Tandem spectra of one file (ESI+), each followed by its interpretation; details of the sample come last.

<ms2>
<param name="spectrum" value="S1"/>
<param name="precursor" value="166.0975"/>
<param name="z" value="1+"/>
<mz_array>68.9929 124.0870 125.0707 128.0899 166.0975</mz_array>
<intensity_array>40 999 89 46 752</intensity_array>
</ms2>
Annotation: C8H12N3O+; most likely C8H11N3O as [M+H]+. No structure assigned. RT = 475 s.
Candidates for C8H11N3O [M+H]+, with the chance of each: CC(=O)Nc1cc(C)cc(N)n1 (in silico): 0.07; CC(=O)Nc1nc(N)ccc1C (in silico): 0.03; CC(=O)Nc1ccc(C)c(N)n1 (in silico): 0.03; none of these: 0.87
Peaks: 124.0870: C6H10N3+ (loss of C2H2O); 125.0707: C6H9N2O+ (loss of C2H3N); 166.0975: C8H12N3O+ (precursor)

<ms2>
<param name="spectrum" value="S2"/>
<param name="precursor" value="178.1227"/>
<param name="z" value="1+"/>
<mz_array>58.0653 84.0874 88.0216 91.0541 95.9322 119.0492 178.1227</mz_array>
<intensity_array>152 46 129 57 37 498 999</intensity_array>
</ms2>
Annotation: Composition C11H16NO+; not identified further. RT = 476 s.
Candidates for C11H16NO [M]+, with the chance of each: (3-formylphenyl)methyl-trimethylazanium, C[N+](C)(C)Cc1cccc(C=O)c1: 0.17; (2-formylphenyl)methyl-trimethylazanium, C[N+](C)(C)Cc1ccccc1C=O: 0.17; trimethyl(phenacyl)azanium, C[N+](C)(C)CC(=O)c1ccccc1: 0.16; (4-formylphenyl)methyl-trimethylazanium, C[N+](C)(C)Cc1ccc(C=O)cc1: 0.04; none of these: 0.46
Peaks: 58.0653: C3H8N+; 91.0541: C7H7+ (loss of C4H9NO); 119.0492: C8H7O+ (loss of C3H9N); 178.1227: C11H16NO+ (precursor)

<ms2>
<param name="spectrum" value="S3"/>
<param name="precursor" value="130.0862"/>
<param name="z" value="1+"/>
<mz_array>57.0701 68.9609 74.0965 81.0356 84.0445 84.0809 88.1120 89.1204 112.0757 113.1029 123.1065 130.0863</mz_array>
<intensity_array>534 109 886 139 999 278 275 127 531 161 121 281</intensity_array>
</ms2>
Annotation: Composition C6H12NO2+; not identified further. RT = 477 s.
Peaks: 57.0701: C4H9+ (loss of C2H3NO2); 74.0965: C4H12N+ (loss of C2O2); 84.0445: C4H6NO+ (loss of C2H6O); 84.0809: C5H10N+ (loss of CH2O2); 112.0757: C6H10NO+ (loss of H2O); 130.0863: C6H12NO2+ (precursor)

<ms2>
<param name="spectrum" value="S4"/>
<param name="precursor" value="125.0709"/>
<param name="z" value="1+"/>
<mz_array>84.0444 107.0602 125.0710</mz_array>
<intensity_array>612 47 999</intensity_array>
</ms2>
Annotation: Composition C6H9N2O+; not identified further. RT = 477 s.
Peaks: 84.0444: C4H6NO+ (loss of C2H3N); 107.0602: C6H7N2+ (loss of H2O); 125.0710: C6H9N2O+ (precursor)

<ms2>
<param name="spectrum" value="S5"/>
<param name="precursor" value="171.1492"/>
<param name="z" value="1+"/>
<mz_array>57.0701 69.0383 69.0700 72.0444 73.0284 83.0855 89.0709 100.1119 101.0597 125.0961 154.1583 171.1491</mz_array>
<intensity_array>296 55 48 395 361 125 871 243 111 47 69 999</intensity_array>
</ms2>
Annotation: C9H19N2O+; most likely C9H18N2O as [M+H]+. No structure assigned. RT = 479 s.
Candidates for C9H18N2O [M+H]+, with the chance of each: 3-Cyclohexyl-1,1-dimethylurea, CN(C)C(=O)NC1CCCCC1: 0.35; none of these: 0.65
Peaks: 57.0701: C4H9+; 69.0700: C5H9+; 72.0444: C3H6NO+ (loss of C6H13N); 83.0855: C6H11+ (loss of C3H8N2O); 89.0709: C3H9N2O+ (loss of C6H10); 100.1119: C6H14N+ (loss of C3H5NO); 125.0961: C8H13O+ (loss of CH6N2); 171.1491: C9H19N2O+ (precursor)

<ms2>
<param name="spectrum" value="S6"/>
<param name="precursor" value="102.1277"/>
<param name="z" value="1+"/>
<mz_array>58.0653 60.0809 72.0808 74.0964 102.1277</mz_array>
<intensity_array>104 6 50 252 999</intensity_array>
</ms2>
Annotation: C6H16N+; most likely C6H15N as [M+H]+. No structure assigned. Class: Organonitrogen compounds. RT = 483 s.
Candidates for C6H15N [M+H]+, with the chance of each: Triethylamine, CCN(CC)CC: 0.45; none of these: 0.55
Peaks: 58.0653: C3H8N+ (loss of C3H8); 72.0808: C4H10N+ (loss of C2H6); 74.0964: C4H12N+ (loss of C2H4); 102.1277: C6H16N+ (precursor)

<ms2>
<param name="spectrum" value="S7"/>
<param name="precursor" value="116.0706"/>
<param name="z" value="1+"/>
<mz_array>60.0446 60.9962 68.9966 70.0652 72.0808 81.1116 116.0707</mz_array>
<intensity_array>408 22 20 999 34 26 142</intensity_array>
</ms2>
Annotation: Composition C5H10NO2+; not identified further. Class: Carboxylic acids and derivatives. RT = 486 s.
Peaks: 60.0446: C2H6NO+ (loss of C3H4O); 70.0652: C4H8N+ (loss of CH2O2); 116.0707: C5H10NO2+ (precursor)

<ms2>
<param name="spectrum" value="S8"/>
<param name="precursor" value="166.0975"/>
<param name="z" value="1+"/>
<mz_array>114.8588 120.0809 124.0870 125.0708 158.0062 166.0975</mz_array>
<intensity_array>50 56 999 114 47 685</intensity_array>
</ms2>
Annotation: C8H12N3O+; most likely C8H11N3O as [M+H]+. No structure assigned. Class: Organonitrogen compounds. RT = 487 s.
Peaks: 124.0870: C6H10N3+ (loss of C2H2O); 125.0708: C6H9N2O+ (loss of C2H3N); 166.0975: C8H12N3O+ (precursor)

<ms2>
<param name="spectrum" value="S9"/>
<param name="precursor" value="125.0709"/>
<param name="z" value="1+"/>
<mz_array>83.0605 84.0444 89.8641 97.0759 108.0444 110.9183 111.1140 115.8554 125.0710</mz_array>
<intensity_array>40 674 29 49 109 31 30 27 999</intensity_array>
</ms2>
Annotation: Composition C6H9N2O+; not identified further. RT = 487 s.
Peaks: 83.0605: C4H7N2+ (loss of C2H2O); 84.0444: C4H6NO+ (loss of C2H3N); 97.0759: C5H9N2+ (loss of CO); 108.0444: C6H6NO+ (loss of NH3); 125.0710: C6H9N2O+ (precursor)

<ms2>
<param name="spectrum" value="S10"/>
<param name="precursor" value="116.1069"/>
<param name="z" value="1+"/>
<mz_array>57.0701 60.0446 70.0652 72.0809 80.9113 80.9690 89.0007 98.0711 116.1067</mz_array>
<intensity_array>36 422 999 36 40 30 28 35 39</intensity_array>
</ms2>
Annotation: Composition C6H14NO+; not identified further. RT = 488 s.
Peaks: 60.0446: C2H6NO+ (loss of C4H8); 70.0652: C4H8N+ (loss of C2H6O); 116.1067: C6H14NO+ (precursor)

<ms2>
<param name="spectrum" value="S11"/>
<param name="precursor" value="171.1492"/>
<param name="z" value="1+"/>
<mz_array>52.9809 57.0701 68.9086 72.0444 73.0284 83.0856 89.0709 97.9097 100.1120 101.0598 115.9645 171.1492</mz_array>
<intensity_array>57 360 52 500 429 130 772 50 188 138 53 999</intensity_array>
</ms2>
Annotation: C9H19N2O+; most likely C9H18N2O as [M+H]+. No structure assigned. RT = 489 s.
Candidates for C9H18N2O [M+H]+, with the chance of each: 3-Cyclohexyl-1,1-dimethylurea, CN(C)C(=O)NC1CCCCC1: 0.35; none of these: 0.65
Peaks: 57.0701: C4H9+; 72.0444: C3H6NO+ (loss of C6H13N); 83.0856: C6H11+ (loss of C3H8N2O); 89.0709: C3H9N2O+ (loss of C6H10); 100.1120: C6H14N+ (loss of C3H5NO); 171.1492: C9H19N2O+ (precursor)

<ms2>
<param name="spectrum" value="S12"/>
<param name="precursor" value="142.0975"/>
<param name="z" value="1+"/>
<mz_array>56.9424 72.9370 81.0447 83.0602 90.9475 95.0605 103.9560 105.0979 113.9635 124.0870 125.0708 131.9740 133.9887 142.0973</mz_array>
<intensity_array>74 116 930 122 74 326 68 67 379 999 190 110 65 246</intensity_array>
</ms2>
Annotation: Neutral formula C6H11N3O ([M+H]+); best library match Histidinol, SMILES NC(CO)Cc1cnc[nH]1. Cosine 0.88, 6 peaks. RT = 491 s.
Peaks: 81.0447: C4H5N2+ (*Cc1cnc[nH]1); 83.0602: C4H7N2+ (*Cc1cnc[nH]1); 95.0605: C5H7N2+ (loss of CH5NO); 124.0870: C6H10N3+ (loss of H2O); 125.0708: C6H9N2O+ (loss of NH3); 142.0973: C6H12N3O+ (precursor)

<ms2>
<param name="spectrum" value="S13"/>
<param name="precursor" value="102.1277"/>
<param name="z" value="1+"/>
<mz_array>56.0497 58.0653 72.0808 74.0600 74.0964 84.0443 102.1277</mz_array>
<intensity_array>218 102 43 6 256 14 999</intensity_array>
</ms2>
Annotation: Composition C6H16N+; not identified further. RT = 492 s.
Peaks: 58.0653: C3H8N+ (loss of C3H8); 72.0808: C4H10N+ (loss of C2H6); 74.0964: C4H12N+ (loss of C2H4); 102.1277: C6H16N+ (precursor)

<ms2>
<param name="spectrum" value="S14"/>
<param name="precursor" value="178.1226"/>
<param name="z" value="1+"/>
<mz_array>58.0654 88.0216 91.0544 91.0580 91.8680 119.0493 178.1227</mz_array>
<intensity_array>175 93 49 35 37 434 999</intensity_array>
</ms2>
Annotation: Composition C11H16NO+; not identified further. RT = 496 s.
Candidates for C11H16NO [M]+, with the chance of each: (3-formylphenyl)methyl-trimethylazanium, C[N+](C)(C)Cc1cccc(C=O)c1: 0.18; (2-formylphenyl)methyl-trimethylazanium, C[N+](C)(C)Cc1ccccc1C=O: 0.18; trimethyl(phenacyl)azanium, C[N+](C)(C)CC(=O)c1ccccc1: 0.16; (4-formylphenyl)methyl-trimethylazanium, C[N+](C)(C)Cc1ccc(C=O)cc1: 0.04; none of these: 0.44
Peaks: 58.0654: C3H8N+; 91.0544: C7H7+ (loss of C4H9NO); 119.0493: C8H7O+ (loss of C3H9N); 178.1227: C11H16NO+ (precursor)

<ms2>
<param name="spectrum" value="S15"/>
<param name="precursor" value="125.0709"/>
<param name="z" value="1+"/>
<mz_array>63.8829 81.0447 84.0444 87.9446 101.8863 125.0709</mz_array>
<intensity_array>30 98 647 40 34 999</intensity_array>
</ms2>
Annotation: Composition C6H9N2O+; not identified further. RT = 496 s.
Peaks: 81.0447: C4H5N2+ (loss of C2H4O); 84.0444: C4H6NO+ (loss of C2H3N); 125.0709: C6H9N2O+ (precursor)

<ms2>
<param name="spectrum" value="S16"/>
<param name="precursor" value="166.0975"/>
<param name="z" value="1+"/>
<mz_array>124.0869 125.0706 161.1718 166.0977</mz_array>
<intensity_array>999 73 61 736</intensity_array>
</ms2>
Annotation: C8H12N3O+; most likely C8H11N3O as [M+H]+. No structure assigned. RT = 497 s.
Candidates for C8H11N3O [M+H]+, with the chance of each: CC(=O)Nc1cc(C)cc(N)n1 (in silico): 0.08; CC(=O)Nc1ccc(C)c(N)n1 (in silico): 0.04; CC(=O)Nc1nc(N)ccc1C (in silico): 0.03; none of these: 0.85
Peaks: 124.0869: C6H10N3+ (loss of C2H2O); 125.0706: C6H9N2O+ (loss of C2H3N); 166.0977: C8H12N3O+ (precursor)

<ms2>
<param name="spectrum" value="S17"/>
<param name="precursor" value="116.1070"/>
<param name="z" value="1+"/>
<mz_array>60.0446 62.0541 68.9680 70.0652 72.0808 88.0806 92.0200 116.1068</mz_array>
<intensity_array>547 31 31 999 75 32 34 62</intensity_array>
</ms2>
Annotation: Composition C6H14NO+; not identified further. RT = 497 s.
Peaks: 60.0446: C2H6NO+ (loss of C4H8); 70.0652: C4H8N+ (loss of C2H6O); 72.0808: C4H10N+ (loss of C2H4O); 116.1068: C6H14NO+ (precursor)

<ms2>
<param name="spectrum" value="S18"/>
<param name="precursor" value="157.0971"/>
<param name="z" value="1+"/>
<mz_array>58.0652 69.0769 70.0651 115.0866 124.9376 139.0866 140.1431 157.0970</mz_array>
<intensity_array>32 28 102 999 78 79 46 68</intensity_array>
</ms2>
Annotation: C7H13N2O2+; most likely C7H12N2O2 as [M+H]+. No structure assigned. RT = 498 s.
Candidates for C7H12N2O2 [M+H]+, with the chance of each: CC(=O)NC1CCCNC1=O: 0.33; none of these: 0.67
Peaks: 70.0651: C4H8N+ (loss of C3H5NO2); 115.0866: C5H11N2O+ (loss of C2H2O); 139.0866: C7H11N2O+ (loss of H2O); 157.0970: C7H13N2O2+ (precursor)

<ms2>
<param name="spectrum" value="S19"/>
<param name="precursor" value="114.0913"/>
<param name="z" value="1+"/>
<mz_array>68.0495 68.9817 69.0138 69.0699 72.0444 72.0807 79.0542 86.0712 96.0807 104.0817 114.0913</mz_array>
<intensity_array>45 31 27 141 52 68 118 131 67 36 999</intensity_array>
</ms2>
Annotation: Composition C6H12NO+; not identified further. RT = 498 s.
Candidates for C6H11NO [M+H]+, with the chance of each: 2,3,4,5-tetrahydro-1H-azepin-7-ol, OC1=CCCCCN1: 0.05; 2-iminohexanal, CCCCC(=N)C=O: 0.05; none of these: 0.90
Peaks: 68.0495: C4H6N+ (loss of C2H6O); 69.0699: C5H9+ (loss of CH3NO); 72.0444: C3H6NO+ (loss of C3H6); 72.0807: C4H10N+ (loss of C2H2O); 79.0542: C6H7+ (loss of H2O + NH3); 96.0807: C6H10N+ (loss of H2O); 114.0913: C6H12NO+ (precursor)

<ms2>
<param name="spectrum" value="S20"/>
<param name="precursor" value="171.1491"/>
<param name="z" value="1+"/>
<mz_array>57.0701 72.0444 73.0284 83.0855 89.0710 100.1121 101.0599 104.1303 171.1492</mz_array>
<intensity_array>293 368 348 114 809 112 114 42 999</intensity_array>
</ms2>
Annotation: C9H19N2O+; most likely C9H18N2O as [M+H]+. No structure assigned. RT = 498 s.
Candidates for C9H18N2O [M+H]+, with the chance of each: 3-Cyclohexyl-1,1-dimethylurea, CN(C)C(=O)NC1CCCCC1: 0.36; none of these: 0.64
Peaks: 57.0701: C4H9+; 72.0444: C3H6NO+ (loss of C6H13N); 83.0855: C6H11+ (loss of C3H8N2O); 89.0710: C3H9N2O+ (loss of C6H10); 100.1121: C6H14N+ (loss of C3H5NO); 171.1492: C9H19N2O+ (precursor)

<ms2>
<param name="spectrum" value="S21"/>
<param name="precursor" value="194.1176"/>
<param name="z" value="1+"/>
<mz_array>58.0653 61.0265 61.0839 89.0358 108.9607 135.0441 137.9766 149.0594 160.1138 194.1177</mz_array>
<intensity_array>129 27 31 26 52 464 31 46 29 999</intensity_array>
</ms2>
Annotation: C11H16NO2+; most likely C11H15NO2 as [M+H]+. No structure assigned. RT = 503 s.
Candidates for C11H15NO2 [M+H]+, with the chance of each: pentyl pyridine-4-carboxylate, CCCCCOC(=O)c1ccncc1: 0.15; none of these: 0.85
Peaks: 58.0653: C3H8N+; 135.0441: C8H7O2+ (loss of C3H9N); 149.0594: C9H9O2+ (loss of C2H7N); 194.1177: C11H16NO2+ (precursor)

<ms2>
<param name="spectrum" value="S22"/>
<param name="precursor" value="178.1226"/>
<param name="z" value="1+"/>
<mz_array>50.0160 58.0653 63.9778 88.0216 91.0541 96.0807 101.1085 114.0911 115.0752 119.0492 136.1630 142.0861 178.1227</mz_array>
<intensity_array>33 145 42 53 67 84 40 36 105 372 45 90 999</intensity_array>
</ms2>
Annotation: Composition C11H16NO+; not identified further. RT = 506 s.
Candidates for C11H16NO [M]+, with the chance of each: trimethyl(phenacyl)azanium, C[N+](C)(C)CC(=O)c1ccccc1: 0.20; (2-formylphenyl)methyl-trimethylazanium, C[N+](C)(C)Cc1ccccc1C=O: 0.20; (3-formylphenyl)methyl-trimethylazanium, C[N+](C)(C)Cc1cccc(C=O)c1: 0.07; [(E)-2-(4-hydroxyphenyl)ethenyl]-trimethylazanium, C[N+](C)(C)C=Cc1ccc(O)cc1: 0.05; (4-formylphenyl)methyl-trimethylazanium, C[N+](C)(C)Cc1ccc(C=O)cc1: 0.03; none of these: 0.45
Peaks: 58.0653: C3H8N+; 91.0541: C7H7+ (loss of C4H9NO); 96.0807: C6H10N+ (loss of C5H6O); 114.0911: C6H12NO+ (loss of C5H4); 119.0492: C8H7O+ (loss of C3H9N); 178.1227: C11H16NO+ (precursor)

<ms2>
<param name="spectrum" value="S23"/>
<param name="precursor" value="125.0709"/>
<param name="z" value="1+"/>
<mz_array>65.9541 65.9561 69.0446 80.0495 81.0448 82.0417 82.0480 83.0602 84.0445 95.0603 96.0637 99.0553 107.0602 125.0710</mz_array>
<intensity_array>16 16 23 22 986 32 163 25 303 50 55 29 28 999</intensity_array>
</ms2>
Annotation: Composition C6H9N2O+; not identified further. RT = 506 s.
Peaks: 81.0448: C4H5N2+ (loss of C2H4O); 84.0445: C4H6NO+ (loss of C2H3N); 95.0603: C5H7N2+ (loss of CH2O); 125.0710: C6H9N2O+ (precursor)

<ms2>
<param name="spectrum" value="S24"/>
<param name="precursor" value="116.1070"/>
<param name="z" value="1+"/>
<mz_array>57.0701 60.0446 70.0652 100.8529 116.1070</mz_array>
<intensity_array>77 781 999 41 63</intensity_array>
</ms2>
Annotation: Composition C6H14NO+; not identified further. RT = 507 s.
Peaks: 57.0701: C4H9+ (loss of C2H5NO); 60.0446: C2H6NO+ (loss of C4H8); 70.0652: C4H8N+ (loss of C2H6O); 116.1070: C6H14NO+ (precursor)

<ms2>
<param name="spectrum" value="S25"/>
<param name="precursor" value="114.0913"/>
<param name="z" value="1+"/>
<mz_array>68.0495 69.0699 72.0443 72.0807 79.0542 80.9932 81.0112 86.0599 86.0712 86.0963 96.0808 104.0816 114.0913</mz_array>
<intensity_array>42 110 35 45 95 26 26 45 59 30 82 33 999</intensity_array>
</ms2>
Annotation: Composition C6H12NO+; not identified further. RT = 507 s.
Peaks: 68.0495: C4H6N+ (loss of C2H6O); 69.0699: C5H9+ (loss of CH3NO); 72.0443: C3H6NO+ (loss of C3H6); 72.0807: C4H10N+ (loss of C2H2O); 79.0542: C6H7+ (loss of H2O + NH3); 86.0599: C4H8NO+ (loss of C2H4); 86.0963: C5H12N+ (loss of CO); 96.0808: C6H10N+ (loss of H2O); 114.0913: C6H12NO+ (precursor)

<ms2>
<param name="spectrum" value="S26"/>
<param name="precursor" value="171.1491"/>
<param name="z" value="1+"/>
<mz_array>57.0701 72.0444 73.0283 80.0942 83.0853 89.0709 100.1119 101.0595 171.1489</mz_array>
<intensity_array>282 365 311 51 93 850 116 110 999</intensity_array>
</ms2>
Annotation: C9H19N2O+; most likely C9H18N2O as [M+H]+. No structure assigned. RT = 508 s.
Candidates for C9H18N2O [M+H]+, with the chance of each: 3-Cyclohexyl-1,1-dimethylurea, CN(C)C(=O)NC1CCCCC1: 0.36; none of these: 0.64
Peaks: 57.0701: C4H9+; 72.0444: C3H6NO+ (loss of C6H13N); 83.0853: C6H11+ (loss of C3H8N2O); 89.0709: C3H9N2O+ (loss of C6H10); 100.1119: C6H14N+ (loss of C3H5NO); 171.1489: C9H19N2O+ (precursor)

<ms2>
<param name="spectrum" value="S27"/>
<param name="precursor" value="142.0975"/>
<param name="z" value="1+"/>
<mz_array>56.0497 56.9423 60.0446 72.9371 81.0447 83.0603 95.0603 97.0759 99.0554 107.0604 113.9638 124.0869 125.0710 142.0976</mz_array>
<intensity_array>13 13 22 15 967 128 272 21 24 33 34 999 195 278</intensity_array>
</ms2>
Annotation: Putatively Histidinol (C6H11N3O, [M+H]+): NC(CO)Cc1cnc[nH]1. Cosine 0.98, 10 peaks. RT = 509 s.
Peaks: 56.0497: C3H6N+ (loss of C3H6N2O); 60.0446: C2H6NO+ (loss of C4H6N2); 81.0447: C4H5N2+ (*Cc1cnc[nH]1); 83.0603: C4H7N2+ (*Cc1cnc[nH]1); 95.0603: C5H7N2+ (loss of CH5NO); 97.0759: C5H9N2+ (loss of CH3NO); 99.0554: C4H7N2O+ (loss of C2H5N); 107.0604: C6H7N2+ (loss of H2O + NH3); 124.0869: C6H10N3+ (loss of H2O); 125.0710: C6H9N2O+ (loss of NH3); 142.0976: C6H12N3O+ (precursor)

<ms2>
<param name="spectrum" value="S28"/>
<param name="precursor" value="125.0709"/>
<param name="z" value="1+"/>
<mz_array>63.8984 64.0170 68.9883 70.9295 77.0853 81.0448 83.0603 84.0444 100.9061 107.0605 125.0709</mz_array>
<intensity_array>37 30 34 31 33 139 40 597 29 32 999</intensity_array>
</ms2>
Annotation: Composition C6H9N2O+; not identified further. RT = 515 s.
Peaks: 81.0448: C4H5N2+ (loss of C2H4O); 83.0603: C4H7N2+ (loss of C2H2O); 84.0444: C4H6NO+ (loss of C2H3N); 107.0605: C6H7N2+ (loss of H2O); 125.0709: C6H9N2O+ (precursor)

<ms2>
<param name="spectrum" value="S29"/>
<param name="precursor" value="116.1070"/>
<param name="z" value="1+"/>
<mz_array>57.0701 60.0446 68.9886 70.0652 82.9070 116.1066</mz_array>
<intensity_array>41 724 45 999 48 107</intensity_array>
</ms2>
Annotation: Composition C6H14NO+; not identified further. RT = 516 s.
Peaks: 57.0701: C4H9+ (loss of C2H5NO); 60.0446: C2H6NO+ (loss of C4H8); 70.0652: C4H8N+ (loss of C2H6O); 116.1066: C6H14NO+ (precursor)

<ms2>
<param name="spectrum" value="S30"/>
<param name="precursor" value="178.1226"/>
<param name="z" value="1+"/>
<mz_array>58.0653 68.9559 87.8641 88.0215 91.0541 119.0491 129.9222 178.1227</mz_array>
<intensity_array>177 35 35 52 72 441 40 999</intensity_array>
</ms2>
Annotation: Composition C11H16NO+; not identified further. RT = 517 s.
Candidates for C11H16NO [M]+, with the chance of each: (3-formylphenyl)methyl-trimethylazanium, C[N+](C)(C)Cc1cccc(C=O)c1: 0.18; (2-formylphenyl)methyl-trimethylazanium, C[N+](C)(C)Cc1ccccc1C=O: 0.18; trimethyl(phenacyl)azanium, C[N+](C)(C)CC(=O)c1ccccc1: 0.16; (4-formylphenyl)methyl-trimethylazanium, C[N+](C)(C)Cc1ccc(C=O)cc1: 0.04; none of these: 0.44
Peaks: 58.0653: C3H8N+; 91.0541: C7H7+ (loss of C4H9NO); 119.0491: C8H7O+ (loss of C3H9N); 178.1227: C11H16NO+ (precursor)

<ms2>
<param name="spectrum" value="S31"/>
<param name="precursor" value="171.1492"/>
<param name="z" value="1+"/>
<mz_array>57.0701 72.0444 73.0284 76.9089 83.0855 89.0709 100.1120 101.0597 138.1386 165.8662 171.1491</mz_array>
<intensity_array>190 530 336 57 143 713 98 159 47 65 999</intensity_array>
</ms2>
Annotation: C9H19N2O+; most likely C9H18N2O as [M+H]+. No structure assigned. RT = 517 s.
Candidates for C9H18N2O [M+H]+, with the chance of each: 3-Cyclohexyl-1,1-dimethylurea, CN(C)C(=O)NC1CCCCC1: 0.35; none of these: 0.65
Peaks: 57.0701: C4H9+; 72.0444: C3H6NO+ (loss of C6H13N); 83.0855: C6H11+ (loss of C3H8N2O); 89.0709: C3H9N2O+ (loss of C6H10); 100.1120: C6H14N+ (loss of C3H5NO); 171.1491: C9H19N2O+ (precursor)

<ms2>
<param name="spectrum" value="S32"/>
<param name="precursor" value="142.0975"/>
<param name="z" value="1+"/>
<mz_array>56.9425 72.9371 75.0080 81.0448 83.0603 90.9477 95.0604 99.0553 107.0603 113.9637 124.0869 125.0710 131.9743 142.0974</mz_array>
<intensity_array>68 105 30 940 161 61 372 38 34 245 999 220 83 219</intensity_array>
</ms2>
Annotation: C6H11N3O, seen as [M+H]+. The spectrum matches Histidinol, c1(CC(N)CO)cnc[nH]1 (MSI level 2). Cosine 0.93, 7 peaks. RT = 519 s.
Peaks: 81.0448: C4H5N2+ (*Cc1cnc[nH]1); 83.0603: C4H7N2+ (*Cc1cnc[nH]1); 95.0604: C5H7N2+ (loss of CH5NO); 107.0603: C6H7N2+ (loss of H2O + NH3); 124.0869: C6H10N3+ (loss of H2O); 125.0710: C6H9N2O+ (loss of NH3); 142.0974: C6H12N3O+ (precursor)

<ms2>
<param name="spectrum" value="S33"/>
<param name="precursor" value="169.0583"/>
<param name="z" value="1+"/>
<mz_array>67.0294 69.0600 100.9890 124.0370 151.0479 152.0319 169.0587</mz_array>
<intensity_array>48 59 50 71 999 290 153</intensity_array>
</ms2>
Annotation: C5H10N2O3, seen as [M+Na]+; assigned to Glutamine, NC(=O)CCC(N)C(=O)O. Class: Carboxylic acids and derivatives. RT = 521 s.
Candidates for C5H10N2O3 [M+Na]+, with the chance of each: Glutamine, NC(=O)CCC(N)C(=O)O: 0.93; none of these: 0.07
Peaks: 67.0294: C3H3N2+; 124.0370: C4H7NNaO2+ (loss of CH3NO); 151.0479: C5H8N2NaO2+ (loss of H2O); 152.0319: C5H7NNaO3+ (loss of NH3); 169.0587: C5H10N2NaO3+ (precursor)

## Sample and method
Organism: Komagataella phaffii
Mass spectrometer: Q Exactive HF
Preparation in this study: HILIC separation on ACQUITY UPLC BEH Amide column (2.1 x 150 mm, 1.7 um), 10 mM ammonium formate with 0.125% formic acid, water/acetonitrile gradient; Q Exactive HF data-dependent MS/MS, positive mode.
Study design: Untargeted HILIC LC-MS/MS metabolomics of the yeast Komagataella phaffii, acquired in positive ion mode on a Q Exactive HF. The dataset holds a single run and supports no comparison between groups.
Sample: method: HILIC BEH Amide, positive mode, Q Exactive HF, ddMS2
Project: Komagataella phaffii metabolites BEH Amide 10mM HCOONH4 17min
Keywords: yeast, HILIC, metabolites
